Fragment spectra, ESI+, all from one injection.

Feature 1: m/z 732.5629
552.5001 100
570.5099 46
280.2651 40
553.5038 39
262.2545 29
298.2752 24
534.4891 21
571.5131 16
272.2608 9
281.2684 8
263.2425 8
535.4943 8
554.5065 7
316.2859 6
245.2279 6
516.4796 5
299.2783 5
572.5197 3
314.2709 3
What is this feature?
Likely formula C40H77NO10 ([M+H]+, ion C40H78NO10+). Likely class: Sphingolipids. Eluted at 9.6 min.
Annotated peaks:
245.2279 C18H29+
262.2545 C18H32N+
272.2608 C16H34NO2+
280.2651 C18H34NO+
298.2752 C18H36NO2+
316.2859 C18H38NO3+
534.4891 C34H64NO3+
552.5001 C34H66NO4+
570.5099 C34H68NO5+

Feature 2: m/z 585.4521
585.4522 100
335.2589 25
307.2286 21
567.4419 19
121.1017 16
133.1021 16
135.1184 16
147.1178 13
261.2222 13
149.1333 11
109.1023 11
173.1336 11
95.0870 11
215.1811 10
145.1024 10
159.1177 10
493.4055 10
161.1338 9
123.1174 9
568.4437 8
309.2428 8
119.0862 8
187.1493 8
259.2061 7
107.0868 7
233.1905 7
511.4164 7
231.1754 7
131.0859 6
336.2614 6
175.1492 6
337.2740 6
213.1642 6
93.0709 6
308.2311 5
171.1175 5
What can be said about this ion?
Best ion formula, uncertain: C37H61O5+. Eluted at 9.8 min.
Annotated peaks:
93.0709 C7H9+
95.0870 C7H11+
107.0868 C8H11+
109.1023 C8H13+
119.0862 C9H11+
121.1017 C9H13+
123.1174 C9H15+
131.0859 C10H11+
133.1021 C10H13+
135.1184 C10H15+
145.1024 C11H13+
147.1178 C11H15+
149.1333 C11H17+
159.1177 C12H15+
161.1338 C12H17+
171.1175 C13H15+
173.1336 C13H17+
175.1492 C13H19+
187.1493 C14H19+
213.1642 C16H21+
215.1811 C16H23+
231.1754 C16H23O+
233.1905 C16H25O+
259.2061 C18H27O+
261.2222 C18H29O+
307.2286 C19H31O3+
309.2428 C19H33O3+
335.2589 C21H35O3+
337.2740 C21H37O3+
493.4055 C34H53O2+ (loss of C3H8O3)
511.4164 C34H55O3+ (loss of C3H6O2)
567.4419 C37H59O4+ (loss of H2O)
585.4522 precursor

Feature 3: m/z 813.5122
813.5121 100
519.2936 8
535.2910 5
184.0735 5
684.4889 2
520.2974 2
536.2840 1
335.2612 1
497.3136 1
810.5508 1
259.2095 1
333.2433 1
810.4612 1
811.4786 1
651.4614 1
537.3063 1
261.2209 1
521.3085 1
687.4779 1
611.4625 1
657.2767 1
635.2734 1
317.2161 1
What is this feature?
No annotation. Eluted at 9.1 min.

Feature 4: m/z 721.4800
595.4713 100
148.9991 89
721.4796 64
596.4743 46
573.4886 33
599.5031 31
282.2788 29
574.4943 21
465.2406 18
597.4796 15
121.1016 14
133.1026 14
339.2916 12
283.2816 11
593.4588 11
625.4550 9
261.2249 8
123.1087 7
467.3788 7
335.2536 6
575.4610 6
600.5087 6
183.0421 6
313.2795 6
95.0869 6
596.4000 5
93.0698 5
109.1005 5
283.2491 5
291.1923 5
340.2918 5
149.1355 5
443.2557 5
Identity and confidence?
Likely formula C39H71O8P ([M+Na]+, ion C39H71NaO8P+). Likely class: Glycerophospholipids. Eluted at 9.2 min.
Chance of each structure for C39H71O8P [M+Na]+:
CCC=CCC=CCC=CCCCCCCCC(=O)OC(COC(=O)CCCCCCCCCCCCCCC)COP(=O)(O)OCC (0.30)
CCC=CCC=CCC=CCCCCCCCC(=O)OCC(COP(=O)(O)OCC)OC(=O)CCCCCCCCCCCCCCC (in silico) (0.06)
CCCCC=CCCCCCCCC(=O)OCC(COP(=O)(O)OCC)OC(=O)CCCCCCCCCC=CCC=CCCCCC (0.05)
other (0.59)
Annotated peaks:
93.0698 C7H9+
95.0869 C7H11+
121.1016 C9H13+
133.1026 C10H13+
261.2249 C18H29O+
291.1923 C16H28NaO3+
465.2406 C23H39NaO6P+
599.5031 C37H68NaO4+
721.4796 precursor

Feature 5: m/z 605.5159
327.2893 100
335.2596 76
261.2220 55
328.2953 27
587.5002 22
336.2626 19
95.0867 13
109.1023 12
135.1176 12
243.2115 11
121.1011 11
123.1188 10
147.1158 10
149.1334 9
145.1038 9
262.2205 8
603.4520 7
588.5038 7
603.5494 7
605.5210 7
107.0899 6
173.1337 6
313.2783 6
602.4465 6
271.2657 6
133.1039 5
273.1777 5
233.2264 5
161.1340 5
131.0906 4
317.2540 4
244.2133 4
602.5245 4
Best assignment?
Likely formula C38H68O5 ([M+H]+, ion C38H69O5+). Likely class: Glycerolipids. Eluted at 10.4 min.
Annotated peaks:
95.0867 C7H11+
109.1023 C8H13+
121.1011 C9H13+
123.1188 C9H15+
135.1176 C10H15+
149.1334 C11H17+
161.1340 C12H17+
173.1337 C13H17+
233.2264 C17H29+
243.2115 C18H27+
261.2220 C18H29O+
271.2657 C17H35O2+
313.2783 C19H37O3+
327.2893 C20H39O3+
335.2596 C21H35O3+
605.5210 precursor

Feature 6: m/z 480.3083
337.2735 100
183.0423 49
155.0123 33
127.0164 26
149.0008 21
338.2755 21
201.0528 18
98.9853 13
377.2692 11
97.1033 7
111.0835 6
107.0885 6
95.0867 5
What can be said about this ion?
Likely formula C23H43O7P ([M+NH4]+, ion C23H47NO7P+). Likely class: Glycerophospholipids. Eluted at 7.5 min.
Chance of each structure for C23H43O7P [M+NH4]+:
CCCCCC=CCC=CCCCCCCCC(=O)OCC(O)COP(=O)(O)OCC (0.45)
CCCCCC=CCC=CCCCCCCCC(=O)OCC(O)COP(=O)(OC)OC (in silico) (0.06)
other (0.49)
Annotated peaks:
95.0867 C7H11+
97.1033 C7H13+
98.9853 H4O4P+
127.0164 C2H8O4P+
149.0008 C4H6O4P+
183.0423 C5H12O5P+
201.0528 C5H14O6P+
337.2735 C21H37O3+
377.2692 C23H37O4+

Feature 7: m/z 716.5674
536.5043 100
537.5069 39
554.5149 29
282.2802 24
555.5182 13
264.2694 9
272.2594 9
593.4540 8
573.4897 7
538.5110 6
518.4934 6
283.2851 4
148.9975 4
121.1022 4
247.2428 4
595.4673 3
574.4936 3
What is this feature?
Likely formula C40H77NO9 ([M+H]+, ion C40H78NO9+). Likely class: Sphingolipids. Eluted at 10.1 min.
Annotated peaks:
264.2694 C18H34N+
272.2594 C16H34NO2+
282.2802 C18H36NO+
518.4934 C34H64NO2+
536.5043 C34H66NO3+
554.5149 C34H68NO4+
573.4897 C37H65O4+

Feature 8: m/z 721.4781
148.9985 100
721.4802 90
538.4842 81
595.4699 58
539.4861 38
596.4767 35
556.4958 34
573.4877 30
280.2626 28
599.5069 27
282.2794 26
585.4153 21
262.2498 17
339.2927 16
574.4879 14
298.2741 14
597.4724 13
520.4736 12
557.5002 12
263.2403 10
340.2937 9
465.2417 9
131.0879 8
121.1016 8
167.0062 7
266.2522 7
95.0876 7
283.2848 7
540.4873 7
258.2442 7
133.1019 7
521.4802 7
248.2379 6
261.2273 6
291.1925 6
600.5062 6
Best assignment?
The ion is C39H71NaO8P+. This ion alone may not settle the call. Eluted at 9.4 min.
Annotated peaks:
95.0876 C7H11+
121.1016 C9H13+
133.1019 C10H13+
148.9985 C2H7NaO4P+
263.2403 C18H31O+
291.1925 C16H28NaO3+
339.2927 C21H39O3+
465.2417 C23H39NaO6P+
599.5069 C37H68NaO4+
721.4802 precursor

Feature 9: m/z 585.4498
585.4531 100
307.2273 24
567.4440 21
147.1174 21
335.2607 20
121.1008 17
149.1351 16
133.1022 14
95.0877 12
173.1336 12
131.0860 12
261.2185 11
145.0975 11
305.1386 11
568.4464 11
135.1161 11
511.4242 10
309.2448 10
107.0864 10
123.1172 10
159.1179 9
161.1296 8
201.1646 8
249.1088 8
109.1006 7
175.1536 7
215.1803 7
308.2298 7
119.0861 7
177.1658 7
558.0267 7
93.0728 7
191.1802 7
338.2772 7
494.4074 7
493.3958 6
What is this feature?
Best ion formula, uncertain: C37H61O5+. Eluted at 9.2 min.
Annotated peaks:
107.0864 C8H11+
109.1006 C8H13+
119.0861 C9H11+
121.1008 C9H13+
123.1172 C9H15+
131.0860 C10H11+
133.1022 C10H13+
135.1161 C10H15+
147.1174 C11H15+
159.1179 C12H15+
173.1336 C13H17+
177.1658 C13H21+
191.1802 C14H23+
201.1646 C15H21+
215.1803 C16H23+
305.1386 C17H21O5+
307.2273 C19H31O3+
309.2448 C19H33O3+
335.2607 C21H35O3+
493.3958 C30H53O5+ (loss of C7H8)
567.4440 C37H59O4+ (loss of H2O)
585.4531 precursor

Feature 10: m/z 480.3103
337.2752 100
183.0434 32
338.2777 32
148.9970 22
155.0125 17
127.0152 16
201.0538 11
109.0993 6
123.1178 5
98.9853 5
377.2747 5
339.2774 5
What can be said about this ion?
Likely formula C23H43O7P ([M+NH4]+, ion C23H47NO7P+). Likely class: Glycerophospholipids. Eluted at 7.5 min.
Chance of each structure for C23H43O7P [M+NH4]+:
CCCCCC=CCC=CCCCCCCCC(=O)OCC(O)COP(=O)(O)OCC (0.45)
CCCCCC=CCC=CCCCCCCCC(=O)OCC(O)COP(=O)(OC)OC (in silico) (0.06)
other (0.49)
Annotated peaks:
98.9853 H4O4P+
123.1178 C9H15+
127.0152 C2H8O4P+
337.2752 C21H37O3+

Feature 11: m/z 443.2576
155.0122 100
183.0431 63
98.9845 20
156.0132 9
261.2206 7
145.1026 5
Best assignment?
The ion is C23H40O6P+. This ion alone may not settle the call. Eluted at 7.0 min.
Annotated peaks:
98.9845 H4O4P+
145.1026 C11H13+
183.0431 C5H12O5P+
261.2206 C18H29O+

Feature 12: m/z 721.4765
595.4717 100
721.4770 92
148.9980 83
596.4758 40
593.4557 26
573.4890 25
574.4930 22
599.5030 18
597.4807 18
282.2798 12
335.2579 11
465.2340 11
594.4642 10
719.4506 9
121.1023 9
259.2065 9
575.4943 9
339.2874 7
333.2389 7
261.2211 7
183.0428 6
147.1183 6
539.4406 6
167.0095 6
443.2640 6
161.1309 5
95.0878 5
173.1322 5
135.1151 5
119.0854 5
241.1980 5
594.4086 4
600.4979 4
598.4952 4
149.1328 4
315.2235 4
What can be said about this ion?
Likely formula C39H71O8P ([M+Na]+, ion C39H71NaO8P+). Likely class: Glycerophospholipids. Eluted at 10.2 min.
Chance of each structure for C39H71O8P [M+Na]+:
CCC=CCC=CCC=CCCCCCCCC(=O)OC(COC(=O)CCCCCCCCCCCCCCC)COP(=O)(O)OCC (0.30)
CCC=CCC=CCC=CCCCCCCCC(=O)OCC(COP(=O)(O)OCC)OC(=O)CCCCCCCCCCCCCCC (in silico) (0.06)
CCCCC=CCCCCCCCC(=O)OCC(COP(=O)(O)OCC)OC(=O)CCCCCCCCCC=CCC=CCCCCC (0.05)
other (0.59)
Annotated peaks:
119.0854 C9H11+
121.1023 C9H13+
147.1183 C11H15+
148.9980 C2H7NaO4P+
241.1980 C18H25+
339.2874 C19H40NaO3+
599.5030 C37H68NaO4+
721.4770 precursor

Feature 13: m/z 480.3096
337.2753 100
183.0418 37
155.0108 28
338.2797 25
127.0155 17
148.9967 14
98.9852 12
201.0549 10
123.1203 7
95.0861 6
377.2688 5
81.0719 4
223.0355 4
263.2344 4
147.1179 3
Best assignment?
Likely formula C23H43O7P ([M+NH4]+, ion C23H47NO7P+). Likely class: Glycerophospholipids. Eluted at 7.5 min.
Chance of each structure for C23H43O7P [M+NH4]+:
CCCCCC=CCC=CCCCCCCCC(=O)OCC(O)COP(=O)(O)OCC (0.45)
CCCCCC=CCC=CCCCCCCCC(=O)OCC(O)COP(=O)(OC)OC (in silico) (0.06)
other (0.49)
Annotated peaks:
81.0719 C6H9+
95.0861 C7H11+
98.9852 H4O4P+
127.0155 C2H8O4P+
155.0108 C3H8O5P+
183.0418 C5H12O5P+
223.0355 C7H12O6P+
337.2753 C21H37O3+
377.2688 C23H37O4+

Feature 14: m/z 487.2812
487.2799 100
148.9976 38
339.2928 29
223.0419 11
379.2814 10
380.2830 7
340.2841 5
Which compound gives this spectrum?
Likely formula C23H45O7P ([M+Na]+, ion C23H45NaO7P+). Likely class: Glycerophospholipids. Eluted at 8.0 min.
Chance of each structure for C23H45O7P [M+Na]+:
CCCCCCCCC=CCCCCCCCC(=O)OCC(O)COP(=O)(O)OCC (0.30)
CCCCCCCCC=CCCCCCCCC(=O)OCC(O)COP(=O)(OC)OC (0.22)
other (0.48)
Annotated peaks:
148.9976 C2H7NaO4P+
339.2928 C21H39O3+
379.2814 C21H40NaO4+
487.2799 precursor

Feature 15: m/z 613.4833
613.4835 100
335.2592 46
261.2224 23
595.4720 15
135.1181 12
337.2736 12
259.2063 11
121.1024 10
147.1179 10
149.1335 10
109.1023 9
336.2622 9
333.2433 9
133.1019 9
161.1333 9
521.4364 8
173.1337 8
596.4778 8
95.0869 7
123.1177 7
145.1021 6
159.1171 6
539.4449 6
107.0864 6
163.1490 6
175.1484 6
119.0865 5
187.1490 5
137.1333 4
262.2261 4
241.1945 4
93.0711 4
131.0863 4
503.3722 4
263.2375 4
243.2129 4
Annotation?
Likely formula C39H64O5 ([M+H]+, ion C39H65O5+). Likely class: Glycerolipids. Eluted at 9.6 min.
Annotated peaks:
93.0711 C7H9+
95.0869 C7H11+
107.0864 C8H11+
109.1023 C8H13+
119.0865 C9H11+
121.1024 C9H13+
123.1177 C9H15+
131.0863 C10H11+
133.1019 C10H13+
135.1181 C10H15+
137.1333 C10H17+
145.1021 C11H13+
147.1179 C11H15+
149.1335 C11H17+
159.1171 C12H15+
161.1333 C12H17+
163.1490 C12H19+
173.1337 C13H17+
175.1484 C13H19+
187.1490 C14H19+
241.1945 C18H25+
243.2129 C18H27+
259.2063 C18H27O+
261.2224 C18H29O+
263.2375 C18H31O+
333.2433 C21H33O3+
335.2592 C21H35O3+
337.2736 C21H37O3+
503.3722 C31H51O5+
521.4364 C36H57O2+ (loss of C3H8O3)
539.4449 C36H59O3+ (loss of C3H6O2)
595.4720 C39H63O4+ (loss of H2O)
613.4835 precursor

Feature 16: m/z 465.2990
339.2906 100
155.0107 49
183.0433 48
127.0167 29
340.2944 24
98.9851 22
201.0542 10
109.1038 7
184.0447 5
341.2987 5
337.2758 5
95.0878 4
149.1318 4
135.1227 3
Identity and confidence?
Likely formula C23H45O7P ([M+H]+, ion C23H46O7P+). Likely class: Glycerophospholipids. Eluted at 8.0 min.
Chance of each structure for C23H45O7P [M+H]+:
CCCCCCCCC=CCCCCCCCC(=O)OCC(O)COP(=O)(O)OCC (0.48)
CCCCCCCCC=CCCCCCCCC(=O)OCC(O)COP(=O)(OC)OC (0.19)
other (0.33)
Annotated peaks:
98.9851 H4O4P+
127.0167 C2H8O4P+
155.0107 C3H8O5P+
337.2758 C21H37O3+
339.2906 C21H39O3+

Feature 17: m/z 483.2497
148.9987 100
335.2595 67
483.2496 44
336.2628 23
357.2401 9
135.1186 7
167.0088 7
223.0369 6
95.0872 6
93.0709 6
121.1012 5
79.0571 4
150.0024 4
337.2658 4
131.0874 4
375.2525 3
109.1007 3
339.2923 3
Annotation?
Likely formula C23H41O7P ([M+Na]+, ion C23H41NaO7P+). Likely class: Glycerophospholipids. Eluted at 7.0 min.
Chance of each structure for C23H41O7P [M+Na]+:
CCC=CCC=CCC=CCCCCCCCC(=O)OCC(O)COP(=O)(O)OCC (0.43)
CCC=CCC=CCC=CCCCCCCCC(=O)OC(CO)COP(=O)(O)OCC (in silico) (0.03)
other (0.54)
Annotated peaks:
93.0709 C7H9+
95.0872 C7H11+
121.1012 C9H13+
135.1186 C10H15+
148.9987 C2H7NaO4P+
167.0088 C2H9NaO5P+
483.2496 precursor

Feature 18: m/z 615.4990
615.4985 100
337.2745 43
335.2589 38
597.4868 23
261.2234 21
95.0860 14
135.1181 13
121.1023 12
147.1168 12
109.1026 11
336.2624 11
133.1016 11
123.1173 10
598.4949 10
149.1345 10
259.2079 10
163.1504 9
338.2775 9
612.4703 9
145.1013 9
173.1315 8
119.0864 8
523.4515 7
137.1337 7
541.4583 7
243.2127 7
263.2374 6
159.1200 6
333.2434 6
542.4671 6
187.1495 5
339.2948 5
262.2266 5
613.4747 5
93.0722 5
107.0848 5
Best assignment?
Best ion formula, uncertain: C39H67O5+. Eluted at 9.9 min.
Annotated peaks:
95.0860 C7H11+
107.0848 C8H11+
109.1026 C8H13+
119.0864 C9H11+
121.1023 C9H13+
123.1173 C9H15+
133.1016 C10H13+
135.1181 C10H15+
137.1337 C10H17+
145.1013 C11H13+
147.1168 C11H15+
149.1345 C11H17+
163.1504 C12H19+
187.1495 C14H19+
243.2127 C18H27+
259.2079 C18H27O+
261.2234 C18H29O+
263.2374 C18H31O+
333.2434 C21H33O3+
335.2589 C21H35O3+
337.2745 C21H37O3+
523.4515 C36H59O2+ (loss of C3H8O3)
597.4868 C39H65O4+ (loss of H2O)
615.4985 precursor

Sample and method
Source given for the study: food metagenome
Mass spectrometer: maXis
Extract: ethanol-water (19:1)
Material: Broccoli_raw
Setting: solid material, frozen
Food category: food_source_plant
Method: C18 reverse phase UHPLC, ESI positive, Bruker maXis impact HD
Data set: GFOP - Food - Beverage - Data set 1
Accession: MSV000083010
